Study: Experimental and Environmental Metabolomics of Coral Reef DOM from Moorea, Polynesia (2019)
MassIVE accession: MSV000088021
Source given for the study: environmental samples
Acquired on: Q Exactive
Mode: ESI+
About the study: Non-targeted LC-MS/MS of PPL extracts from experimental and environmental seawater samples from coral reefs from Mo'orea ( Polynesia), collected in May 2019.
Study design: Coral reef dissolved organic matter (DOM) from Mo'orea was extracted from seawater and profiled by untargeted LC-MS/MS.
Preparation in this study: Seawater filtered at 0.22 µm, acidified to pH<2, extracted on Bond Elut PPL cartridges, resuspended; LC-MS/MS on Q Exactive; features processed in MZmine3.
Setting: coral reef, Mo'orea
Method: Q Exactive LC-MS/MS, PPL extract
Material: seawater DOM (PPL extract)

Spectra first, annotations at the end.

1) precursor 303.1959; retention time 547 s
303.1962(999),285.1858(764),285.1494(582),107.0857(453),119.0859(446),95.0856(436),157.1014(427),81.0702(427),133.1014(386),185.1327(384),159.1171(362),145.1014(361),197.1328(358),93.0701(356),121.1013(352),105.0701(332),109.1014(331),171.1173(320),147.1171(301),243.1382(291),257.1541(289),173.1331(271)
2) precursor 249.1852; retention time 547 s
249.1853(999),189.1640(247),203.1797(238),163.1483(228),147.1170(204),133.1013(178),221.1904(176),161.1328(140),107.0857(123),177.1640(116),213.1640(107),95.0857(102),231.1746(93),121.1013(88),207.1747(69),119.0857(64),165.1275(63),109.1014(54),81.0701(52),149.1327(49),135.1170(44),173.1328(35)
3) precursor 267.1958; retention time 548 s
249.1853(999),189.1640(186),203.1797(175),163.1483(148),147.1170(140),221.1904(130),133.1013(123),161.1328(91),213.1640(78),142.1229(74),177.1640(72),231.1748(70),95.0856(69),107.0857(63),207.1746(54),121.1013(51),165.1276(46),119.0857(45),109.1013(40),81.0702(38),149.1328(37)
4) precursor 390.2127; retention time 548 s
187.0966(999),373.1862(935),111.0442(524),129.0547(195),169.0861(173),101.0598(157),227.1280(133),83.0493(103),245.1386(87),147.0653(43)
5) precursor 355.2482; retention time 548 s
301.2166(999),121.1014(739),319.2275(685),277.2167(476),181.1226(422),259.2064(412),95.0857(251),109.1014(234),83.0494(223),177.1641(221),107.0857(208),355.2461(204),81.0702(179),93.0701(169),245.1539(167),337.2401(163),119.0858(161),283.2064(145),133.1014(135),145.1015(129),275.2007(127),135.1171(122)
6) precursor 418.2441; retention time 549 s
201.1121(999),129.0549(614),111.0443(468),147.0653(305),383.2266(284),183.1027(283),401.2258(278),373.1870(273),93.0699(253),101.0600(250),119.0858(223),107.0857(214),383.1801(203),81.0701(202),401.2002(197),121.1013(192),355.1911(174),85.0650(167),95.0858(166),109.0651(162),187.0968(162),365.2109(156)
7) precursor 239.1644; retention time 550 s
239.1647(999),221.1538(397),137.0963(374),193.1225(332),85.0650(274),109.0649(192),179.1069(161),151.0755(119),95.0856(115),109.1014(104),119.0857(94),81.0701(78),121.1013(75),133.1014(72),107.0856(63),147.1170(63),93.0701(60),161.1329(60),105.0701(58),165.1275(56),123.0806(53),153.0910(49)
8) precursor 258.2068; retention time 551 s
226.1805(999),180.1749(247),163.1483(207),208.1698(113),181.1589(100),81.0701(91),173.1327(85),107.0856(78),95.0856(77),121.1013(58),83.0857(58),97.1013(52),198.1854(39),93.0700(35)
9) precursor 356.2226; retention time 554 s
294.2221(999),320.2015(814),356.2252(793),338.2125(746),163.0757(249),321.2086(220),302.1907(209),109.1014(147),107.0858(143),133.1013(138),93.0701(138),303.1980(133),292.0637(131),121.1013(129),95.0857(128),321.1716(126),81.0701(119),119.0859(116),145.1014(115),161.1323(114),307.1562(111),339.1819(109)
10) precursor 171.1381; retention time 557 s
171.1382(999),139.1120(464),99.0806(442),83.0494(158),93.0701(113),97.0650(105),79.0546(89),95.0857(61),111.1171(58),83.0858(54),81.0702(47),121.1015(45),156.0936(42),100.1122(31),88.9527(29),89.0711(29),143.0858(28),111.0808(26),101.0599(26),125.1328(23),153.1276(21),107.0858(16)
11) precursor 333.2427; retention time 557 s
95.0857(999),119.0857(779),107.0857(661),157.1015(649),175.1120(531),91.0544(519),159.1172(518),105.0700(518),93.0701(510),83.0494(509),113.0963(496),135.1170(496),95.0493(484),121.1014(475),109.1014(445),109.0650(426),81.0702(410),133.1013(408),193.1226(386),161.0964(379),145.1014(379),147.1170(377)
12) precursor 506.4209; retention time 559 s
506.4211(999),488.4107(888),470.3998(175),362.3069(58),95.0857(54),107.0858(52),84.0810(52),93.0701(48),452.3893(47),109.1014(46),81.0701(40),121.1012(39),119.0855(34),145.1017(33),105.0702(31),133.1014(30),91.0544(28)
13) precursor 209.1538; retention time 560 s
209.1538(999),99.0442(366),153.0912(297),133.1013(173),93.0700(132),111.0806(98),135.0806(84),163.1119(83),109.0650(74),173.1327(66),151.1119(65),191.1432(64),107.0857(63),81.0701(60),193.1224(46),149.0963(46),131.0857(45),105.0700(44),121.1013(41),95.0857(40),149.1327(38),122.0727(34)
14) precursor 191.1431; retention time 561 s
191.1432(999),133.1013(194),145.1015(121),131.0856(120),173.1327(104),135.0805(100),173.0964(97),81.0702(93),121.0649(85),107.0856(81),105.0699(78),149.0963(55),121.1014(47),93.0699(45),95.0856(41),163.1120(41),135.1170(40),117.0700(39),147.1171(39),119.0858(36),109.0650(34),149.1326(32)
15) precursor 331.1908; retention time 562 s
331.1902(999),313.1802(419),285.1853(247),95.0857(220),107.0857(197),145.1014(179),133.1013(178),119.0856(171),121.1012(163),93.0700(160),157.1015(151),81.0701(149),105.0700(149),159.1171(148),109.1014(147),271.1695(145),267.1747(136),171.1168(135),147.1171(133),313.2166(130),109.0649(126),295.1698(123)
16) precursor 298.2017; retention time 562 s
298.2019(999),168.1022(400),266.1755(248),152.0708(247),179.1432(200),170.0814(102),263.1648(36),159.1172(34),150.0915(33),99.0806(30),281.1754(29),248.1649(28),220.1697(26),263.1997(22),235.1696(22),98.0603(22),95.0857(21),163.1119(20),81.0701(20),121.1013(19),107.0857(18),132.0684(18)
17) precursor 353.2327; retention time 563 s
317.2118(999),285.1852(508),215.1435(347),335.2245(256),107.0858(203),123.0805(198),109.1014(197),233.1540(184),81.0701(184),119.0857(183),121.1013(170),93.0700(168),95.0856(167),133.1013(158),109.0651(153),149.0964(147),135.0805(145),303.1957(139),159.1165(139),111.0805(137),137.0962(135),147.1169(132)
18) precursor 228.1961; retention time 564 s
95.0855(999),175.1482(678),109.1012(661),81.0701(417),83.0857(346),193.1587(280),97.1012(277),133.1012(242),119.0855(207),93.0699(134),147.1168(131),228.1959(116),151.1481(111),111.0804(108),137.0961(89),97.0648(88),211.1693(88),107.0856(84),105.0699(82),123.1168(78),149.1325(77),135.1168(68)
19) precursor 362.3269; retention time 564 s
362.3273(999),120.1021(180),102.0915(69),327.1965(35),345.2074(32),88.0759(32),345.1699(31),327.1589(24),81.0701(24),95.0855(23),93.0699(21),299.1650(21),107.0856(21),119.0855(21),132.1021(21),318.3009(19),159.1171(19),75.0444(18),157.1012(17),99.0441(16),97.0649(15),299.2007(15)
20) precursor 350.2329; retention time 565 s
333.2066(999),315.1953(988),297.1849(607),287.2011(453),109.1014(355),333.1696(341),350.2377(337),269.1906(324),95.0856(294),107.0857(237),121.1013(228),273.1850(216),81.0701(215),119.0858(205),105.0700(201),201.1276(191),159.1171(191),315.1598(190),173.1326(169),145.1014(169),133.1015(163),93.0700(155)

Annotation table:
1 (303.1959): Ion formula C19H27O3+; adduct and structure open.
Assigned peaks: 81.0702 C6H9+ | 93.0701 C7H9+ | 95.0856 C7H11+ | 105.0701 C8H9+ | 107.0857 C8H11+ | 109.1014 C8H13+ | 119.0859 C9H11+ | 121.1013 C9H13+ | 147.1171 C11H15+ | 157.1014 C12H13+ | 159.1171 C12H15+ | 171.1173 C13H15+ | 173.1331 C13H17+ | 185.1327 C14H17+ | 197.1328 C15H17+ | 243.1382 C16H19O2+ (C3H8O lost) | 257.1541 C17H21O2+ (C2H6O lost) | 285.1858 C19H25O2+ (H2O lost) | 303.1962 C19H27O3+ precursor
2 (249.1852): Ion formula C16H25O2+; adduct and structure open. Co-elutes with 3, which gives this ion as a fragment: possibly formed in the source.
Assigned peaks: 81.0701 C6H9+ | 95.0857 C7H11+ | 107.0857 C8H11+ | 109.1014 C8H13+ | 119.0857 C9H11+ | 121.1013 C9H13+ | 135.1170 C10H15+ | 147.1170 C11H15+ | 149.1327 C11H17+ | 161.1328 C12H17+ (C4H8O2 lost) | 163.1483 C12H19+ (C4H6O2 lost) | 165.1275 C11H17O+ (C5H8O lost) | 173.1328 C13H17+ (C3H8O2 lost) | 177.1640 C13H21+ (C3H4O2 lost) | 189.1640 C14H21+ (C2H4O2 lost) | 203.1797 C15H23+ (CH2O2 lost) | 207.1747 C14H23O+ (C2H2O lost) | 213.1640 C16H21+ (2 H2O lost) | 221.1904 C15H25O+ (CO lost) | 231.1746 C16H23O+ (H2O lost) | 249.1853 C16H25O2+ precursor
3 (267.1958): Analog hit: 12,15-dihydroxy-7-methyl-8-oxabicyclo[11.3.0]hexadeca-2,10-dien-9-one | CC1CCCC=CC2CC(O)CC2C(O)C=CC(=O)O1 | [M+H-H2O]+ | delta +4.0313 | +H4. Ion formula C16H27O3+. Reads as four more hydrogens. The link is tentative.
Assigned peaks: 81.0702 C6H9+ | 95.0856 C7H11+ | 107.0857 C8H11+ | 109.1013 C8H13+ | 119.0857 C9H11+ | 121.1013 C9H13+ | 147.1170 C11H15+ | 149.1328 C11H17+ | 161.1328 C12H17+ | 163.1483 C12H19+ | 177.1640 C13H21+ (C3H6O3 lost) | 189.1640 C14H21+ (C2H6O3 lost) | 203.1797 C15H23+ (CH2O2 + H2O lost) | 207.1746 C14H23O+ (C2H4O2 lost) | 213.1640 C16H21+ (3 H2O lost) | 221.1904 C15H25O+ (CH2O2 lost) | 231.1748 C16H23O+ (2 H2O lost) | 249.1853 C16H25O2+ (H2O lost)
4 (390.2127): Ion formula C18H32NO8+; adduct and structure open. Class: Carboxylic acids and derivatives.
Assigned peaks: 83.0493 C5H7O+ | 101.0598 C5H9O2+ | 111.0442 C6H7O2+ | 129.0547 C6H9O3+ | 147.0653 C6H11O4+ | 169.0861 C9H13O3+ | 187.0966 C9H15O4+ | 227.1280 C12H19O4+ | 245.1386 C12H21O5+ | 373.1862 C18H29O8+ (NH3 lost)
5 (355.2482): Likely formula C20H34O5 ([M+H]+, ion C20H35O5+).
Assigned peaks: 81.0702 C6H9+ | 83.0494 C5H7O+ | 93.0701 C7H9+ | 95.0857 C7H11+ | 107.0857 C8H11+ | 109.1014 C8H13+ | 119.0858 C9H11+ | 121.1014 C9H13+ | 135.1171 C10H15+ | 177.1641 C13H21+ | 181.1226 C11H17O2+ | 259.2064 C18H27O+ (C2H8O4 lost) | 275.2007 C18H27O2+ (C2H8O3 lost) | 277.2167 C18H29O2+ (C2H6O3 lost) | 283.2064 C20H27O+ (H8O4 lost) | 301.2166 C20H29O2+ (3 H2O lost) | 319.2275 C20H31O3+ (2 H2O lost) | 355.2461 C20H35O5+ precursor
6 (418.2441): Ion formula C20H36NO8+; adduct and structure open. Confidence 1.00.
Assigned peaks: 81.0701 C6H9+ | 85.0650 C5H9O+ | 93.0699 C7H9+ | 95.0858 C7H11+ | 101.0600 C5H9O2+ | 107.0857 C8H11+ | 109.0651 C7H9O+ | 111.0443 C6H7O2+ | 119.0858 C9H11+ | 121.1013 C9H13+ | 129.0549 C6H9O3+ | 147.0653 C6H11O4+ | 183.1027 C10H15O3+ | 187.0968 C9H15O4+ | 201.1121 C10H17O4+ | 373.1870 C18H29O8+ (C2H7N lost)
7 (239.1644): Likely formula C14H22O3 ([M+H]+, ion C14H23O3+).
Assigned peaks: 81.0701 C6H9+ | 85.0650 C5H9O+ | 93.0701 C7H9+ | 95.0856 C7H11+ | 105.0701 C8H9+ | 107.0856 C8H11+ | 109.0649 C7H9O+ | 109.1014 C8H13+ | 119.0857 C9H11+ | 121.1013 C9H13+ | 123.0806 C8H11O+ | 137.0963 C9H13O+ | 147.1170 C11H15+ (C3H8O3 lost) | 151.0755 C9H11O2+ (C5H12O lost) | 153.0910 C9H13O2+ (C5H10O lost) | 161.1329 C12H17+ (C2H6O3 lost) | 165.1275 C11H17O+ (C3H6O2 lost) | 179.1069 C11H15O2+ (C3H8O lost) | 193.1225 C12H17O2+ (C2H6O lost) | 221.1538 C14H21O2+ (H2O lost) | 239.1647 C14H23O3+ precursor
8 (258.2068): Ion formula C14H28NO3+; adduct and structure open.
Assigned peaks: 81.0701 C6H9+ | 83.0857 C6H11+ | 95.0856 C7H11+ | 97.1013 C7H13+ | 107.0856 C8H11+ | 121.1013 C9H13+ | 163.1483 C12H19+ (C2H9NO3 lost) | 173.1327 C13H17+ (CH11NO3 lost) | 180.1749 C12H22N+ (C2H6O3 lost) | 181.1589 C12H21O+ (C2H7NO2 lost) | 208.1698 C13H22NO+ (CH6O2 lost) | 226.1805 C13H24NO2+ (CH4O lost)
9 (356.2226): No annotation.
10 (171.1381): Ion formula C10H19O2+; adduct and structure open. Possibly formed in the source.
Assigned peaks: 79.0546 C6H7+ (C4H12O2 lost) | 81.0702 C6H9+ (C4H10O2 lost) | 83.0494 C5H7O+ (C5H12O lost) | 83.0858 C6H11+ (C4H8O2 lost) | 93.0701 C7H9+ (C3H10O2 lost) | 95.0857 C7H11+ (C3H8O2 lost) | 97.0650 C6H9O+ (C4H10O lost) | 99.0806 C6H11O+ (C4H8O lost) | 101.0599 C5H9O2+ (C5H10 lost) | 111.0808 C7H11O+ (C3H8O lost) | 111.1171 C8H15+ (C2H4O2 lost) | 121.1015 C9H13+ (CH6O2 lost) | 125.1328 C9H17+ (CH2O2 lost) | 139.1120 C9H15O+ (CH4O lost) | 153.1276 C10H17O+ (H2O lost) | 171.1382 C10H19O2+ precursor
11 (333.2427): Ion formula C21H33O3+; adduct and structure open. Confidence 1.00.
Assigned peaks: 81.0702 C6H9+ | 83.0494 C5H7O+ | 91.0544 C7H7+ | 93.0701 C7H9+ | 95.0493 C6H7O+ | 95.0857 C7H11+ | 105.0700 C8H9+ | 107.0857 C8H11+ | 109.0650 C7H9O+ | 109.1014 C8H13+ | 113.0963 C7H13O+ | 119.0857 C9H11+ | 121.1014 C9H13+ | 135.1170 C10H15+ | 147.1170 C11H15+ | 157.1015 C12H13+ | 159.1172 C12H15+ | 161.0964 C11H13O+ | 175.1120 C12H15O+ | 193.1226 C12H17O2+
12 (506.4209): Ion formula C31H56NO4+; adduct and structure open.
Assigned peaks: 81.0701 C6H9+ | 84.0810 C5H10N+ | 93.0701 C7H9+ | 95.0857 C7H11+ | 107.0858 C8H11+ | 109.1014 C8H13+ | 121.1012 C9H13+ | 452.3893 C31H50NO+ (3 H2O lost) | 470.3998 C31H52NO2+ (2 H2O lost) | 488.4107 C31H54NO3+ (H2O lost) | 506.4211 C31H56NO4+ precursor
13 (209.1538): Ion formula C13H21O2+; adduct and structure open.
Assigned peaks: 81.0701 C6H9+ | 93.0700 C7H9+ | 95.0857 C7H11+ | 99.0442 C5H7O2+ | 105.0700 C8H9+ | 107.0857 C8H11+ | 109.0650 C7H9O+ | 111.0806 C7H11O+ (C6H10O lost) | 121.1013 C9H13+ (C4H8O2 lost) | 131.0857 C10H11+ (C3H10O2 lost) | 135.0806 C9H11O+ (C4H10O lost) | 149.0963 C10H13O+ (C3H8O lost) | 149.1327 C11H17+ (C2H4O2 lost) | 151.1119 C10H15O+ (C3H6O lost) | 153.0912 C9H13O2+ (C4H8 lost) | 163.1119 C11H15O+ (C2H6O lost) | 173.1327 C13H17+ (2 H2O lost) | 191.1432 C13H19O+ (H2O lost) | 193.1224 C12H17O2+ (CH4 lost) | 209.1538 C13H21O2+ precursor
14 (191.1431): Ion formula C13H19O+; adduct and structure open.
Assigned peaks: 81.0702 C6H9+ | 93.0699 C7H9+ (C6H10O lost) | 95.0856 C7H11+ (C6H8O lost) | 105.0699 C8H9+ (C5H10O lost) | 107.0856 C8H11+ (C5H8O lost) | 109.0650 C7H9O+ (C6H10 lost) | 117.0700 C9H9+ (C4H10O lost) | 119.0858 C9H11+ (C4H8O lost) | 121.0649 C8H9O+ (C5H10 lost) | 121.1014 C9H13+ (C4H6O lost) | 131.0856 C10H11+ (C3H8O lost) | 135.0805 C9H11O+ (C4H8 lost) | 135.1170 C10H15+ (C3H4O lost) | 147.1171 C11H15+ (C2H4O lost) | 149.0963 C10H13O+ (C3H6 lost) | 149.1326 C11H17+ (C2H2O lost) | 163.1120 C11H15O+ (C2H4 lost) | 173.1327 C13H17+ (H2O lost) | 191.1432 C13H19O+ precursor
15 (331.1908): Ion formula C20H27O4+; adduct and structure open. Confidence 1.00.
Assigned peaks: 81.0701 C6H9+ | 93.0700 C7H9+ | 95.0857 C7H11+ | 105.0700 C8H9+ | 107.0857 C8H11+ | 109.0649 C7H9O+ | 109.1014 C8H13+ | 119.0856 C9H11+ | 121.1012 C9H13+ | 147.1171 C11H15+ | 157.1015 C12H13+ | 159.1171 C12H15+ | 171.1168 C13H15+ | 267.1747 C19H23O+ (CH2O2 + H2O lost) | 271.1695 C18H23O2+ (C2H4O2 lost) | 285.1853 C19H25O2+ (CH2O2 lost) | 295.1698 C20H23O2+ (2 H2O lost) | 313.1802 C20H25O3+ (H2O lost) | 331.1902 C20H27O4+ precursor
16 (298.2017): Ion formula C16H28NO4+; adduct and structure open.
Assigned peaks: 81.0701 C6H9+ | 95.0857 C7H11+ | 98.0603 C5H8NO+ | 99.0806 C6H11O+ | 107.0857 C8H11+ | 121.1013 C9H13+ | 150.0915 C9H12NO+ | 152.0708 C8H10NO2+ | 159.1172 C12H15+ | 163.1119 C11H15O+ | 168.1022 C9H14NO2+ | 170.0814 C8H12NO3+ | 179.1432 C12H19O+ | 220.1697 C14H22NO+ (C2H6O3 lost) | 235.1696 C15H23O2+ (CH5NO2 lost) | 248.1649 C15H22NO2+ (CH6O2 lost) | 263.1648 C16H23O3+ (H2O + NH3 lost) | 266.1755 C15H24NO3+ (CH4O lost) | 281.1754 C16H25O4+ (NH3 lost) | 298.2019 C16H28NO4+ precursor
17 (353.2327): Ion formula C20H33O5+; adduct and structure open.
Assigned peaks: 81.0701 C6H9+ | 93.0700 C7H9+ | 95.0856 C7H11+ | 107.0858 C8H11+ | 109.0651 C7H9O+ | 109.1014 C8H13+ | 111.0805 C7H11O+ | 119.0857 C9H11+ | 121.1013 C9H13+ | 123.0805 C8H11O+ | 135.0805 C9H11O+ | 137.0962 C9H13O+ | 147.1169 C11H15+ | 149.0964 C10H13O+ | 159.1165 C12H15+ | 233.1540 C15H21O2+ | 285.1852 C19H25O2+ (CH8O3 lost) | 303.1957 C19H27O3+ (CH6O2 lost) | 317.2118 C20H29O3+ (2 H2O lost)
18 (228.1961): Ion formula C13H26NO2+; adduct and structure open. Class: Fatty Acyls.
Assigned peaks: 81.0701 C6H9+ | 83.0857 C6H11+ | 93.0699 C7H9+ | 95.0855 C7H11+ | 97.0648 C6H9O+ | 97.1012 C7H13+ | 105.0699 C8H9+ | 107.0856 C8H11+ | 109.1012 C8H13+ | 111.0804 C7H11O+ | 119.0855 C9H11+ | 123.1168 C9H15+ | 135.1168 C10H15+ (C3H11NO2 lost) | 147.1168 C11H15+ (C2H11NO2 lost) | 149.1325 C11H17+ (C2H9NO2 lost) | 151.1481 C11H19+ (C2H7NO2 lost) | 175.1482 C13H19+ (2 H2O + NH3 lost) | 193.1587 C13H21O+ (H2O + NH3 lost) | 211.1693 C13H23O2+ (NH3 lost) | 228.1959 C13H26NO2+ precursor
19 (362.3269): Likely formula C20H44NO4 ([M]+, ion C20H44NO4+).
Assigned peaks: 75.0444 C3H7O2+ | 81.0701 C6H9+ | 88.0759 C4H10NO+ | 93.0699 C7H9+ | 95.0855 C7H11+ | 97.0649 C6H9O+ | 99.0441 C5H7O2+ | 102.0915 C5H12NO+ | 107.0856 C8H11+ | 119.0855 C9H11+ | 120.1021 C5H14NO2+ | 132.1021 C6H14NO2+ | 159.1171 C12H15+ | 318.3009 C18H40NO3+ (C2H4O lost) | 362.3273 C20H44NO4+ precursor
20 (350.2329): Likely formula C20H28O4 ([M+NH4]+, ion C20H32NO4+).
Assigned peaks: 81.0701 C6H9+ | 93.0700 C7H9+ | 95.0856 C7H11+ | 105.0700 C8H9+ | 107.0857 C8H11+ | 109.1014 C8H13+ | 119.0858 C9H11+ | 121.1013 C9H13+ | 159.1171 C12H15+ | 173.1326 C13H17+ | 201.1276 C14H17O+ | 269.1906 C19H25O+ (CH7NO3 lost) | 273.1850 C18H25O2+ (C2H7NO2 lost) | 287.2011 C19H27O2+ (CH5NO2 lost) | 297.1849 C20H25O2+ (2 H2O + NH3 lost) | 315.1953 C20H27O3+ (H2O + NH3 lost) | 333.2066 C20H29O4+ (NH3 lost)
